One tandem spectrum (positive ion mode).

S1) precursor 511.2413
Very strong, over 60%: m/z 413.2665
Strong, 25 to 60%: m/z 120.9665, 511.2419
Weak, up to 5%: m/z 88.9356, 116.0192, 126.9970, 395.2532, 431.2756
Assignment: Unassigned. It comes off at 6.5 min.

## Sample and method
Sample origin: Mus musculus
MS platform: Q Exactive
Sample metadata: material: feces; time: day 96; method: C18 reverse phase, positive ESI, Q Exactive; extract: methanol-water (4:1); health: healthy; treatment: normal chow diet (control)
Project: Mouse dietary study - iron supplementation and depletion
Keywords: Dietary study, iron, metals
Repository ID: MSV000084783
